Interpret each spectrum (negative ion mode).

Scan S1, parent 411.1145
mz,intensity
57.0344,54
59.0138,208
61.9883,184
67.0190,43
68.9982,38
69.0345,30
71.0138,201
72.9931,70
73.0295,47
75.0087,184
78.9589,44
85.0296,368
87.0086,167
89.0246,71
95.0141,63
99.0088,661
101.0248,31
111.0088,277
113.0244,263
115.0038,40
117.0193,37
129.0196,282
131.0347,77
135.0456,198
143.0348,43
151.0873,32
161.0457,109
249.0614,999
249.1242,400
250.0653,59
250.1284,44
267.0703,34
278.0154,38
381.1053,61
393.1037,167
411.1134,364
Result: The ion is C15H23O13-. CE 27.5.
Peaks: 411.1134 = precursor | 393.1037 = C15H21O12- | 381.1053 = C14H21O12- | 249.0614 = C9H13O8- | 161.0457 = C6H9O5- | 143.0348 = C6H7O4- | 135.0456 = C8H7O2- | 131.0347 = C5H7O4- | 129.0196 = C5H5O4- | 115.0038 = C4H3O4- | 113.0244 = C5H5O3- | 111.0088 = C5H3O3- | 99.0088 = C4H3O3- | 95.0141 = C5H3O2- | 89.0246 = C3H5O3- | 87.0086 = C3H3O3- | 85.0296 = C4H5O2- | 75.0087 = C2H3O3- | 73.0295 = C3H5O2- | 72.9931 = C2HO3- | 71.0138 = C3H3O2- | 67.0190 = C4H3O- | 59.0138 = C2H3O2- | 57.0344 = C3H5O-

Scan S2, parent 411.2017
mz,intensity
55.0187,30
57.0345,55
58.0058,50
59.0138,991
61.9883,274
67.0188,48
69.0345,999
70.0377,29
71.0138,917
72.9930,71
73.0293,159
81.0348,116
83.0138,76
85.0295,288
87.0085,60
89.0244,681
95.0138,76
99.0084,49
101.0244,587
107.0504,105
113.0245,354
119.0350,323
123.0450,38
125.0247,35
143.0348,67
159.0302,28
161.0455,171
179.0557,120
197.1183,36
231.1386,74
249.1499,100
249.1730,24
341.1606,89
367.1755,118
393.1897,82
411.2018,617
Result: The ion is C21H31O8-. CE 27.5.
Peaks: 411.2018 = precursor | 341.1606 = C17H25O7- | 249.1499 = C15H21O3- | 179.0557 = C6H11O6- | 161.0455 = C6H9O5- | 143.0348 = C6H7O4- | 119.0350 = C4H7O4- | 113.0245 = C5H5O3- | 107.0504 = C7H7O- | 101.0244 = C4H5O3- | 99.0084 = C4H3O3- | 95.0138 = C5H3O2- | 89.0244 = C3H5O3- | 87.0085 = C3H3O3- | 85.0295 = C4H5O2- | 83.0138 = C4H3O2- | 81.0348 = C5H5O- | 73.0293 = C3H5O2- | 72.9930 = C2HO3- | 71.0138 = C3H3O2- | 69.0345 = C4H5O- | 67.0188 = C4H3O- | 59.0138 = C2H3O2- | 57.0345 = C3H5O-

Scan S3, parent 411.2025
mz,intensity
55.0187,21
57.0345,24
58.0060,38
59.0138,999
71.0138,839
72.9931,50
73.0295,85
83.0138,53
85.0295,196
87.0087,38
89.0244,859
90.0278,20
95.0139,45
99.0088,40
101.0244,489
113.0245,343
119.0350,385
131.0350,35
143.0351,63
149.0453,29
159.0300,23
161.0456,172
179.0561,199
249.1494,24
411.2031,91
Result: Likely formula C21H32O8 ([M-H]-, ion C21H31O8-). Likely class: Prenol lipids. CE 27.5.
Peaks: 411.2031 = precursor | 179.0561 = C6H11O6- | 161.0456 = C6H9O5- | 143.0351 = C6H7O4- | 119.0350 = C4H7O4- | 113.0245 = C5H5O3- | 101.0244 = C4H5O3- | 99.0088 = C4H3O3- | 95.0139 = C5H3O2- | 89.0244 = C3H5O3- | 85.0295 = C4H5O2- | 83.0138 = C4H3O2- | 73.0295 = C3H5O2- | 72.9931 = C2HO3- | 71.0138 = C3H3O2- | 59.0138 = C2H3O2-

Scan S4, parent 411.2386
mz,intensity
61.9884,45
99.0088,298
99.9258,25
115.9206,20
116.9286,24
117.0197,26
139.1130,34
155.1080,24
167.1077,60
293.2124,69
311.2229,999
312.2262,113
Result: The ion is C22H35O7-. Likely class: Fatty Acyls. CE 27.5.
Peaks: 311.2229 = C18H31O4- | 293.2124 = C18H29O3- | 167.1077 = C10H15O2- | 99.0088 = C4H3O3-

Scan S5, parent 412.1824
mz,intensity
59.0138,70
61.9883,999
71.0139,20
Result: Level 4: C16H30NO11-. CE 27.5.
Peaks: 59.0138 = C2H3O2-

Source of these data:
Species named by the depositors: Lycium chinense
Acquired on: Q Exactive
Study: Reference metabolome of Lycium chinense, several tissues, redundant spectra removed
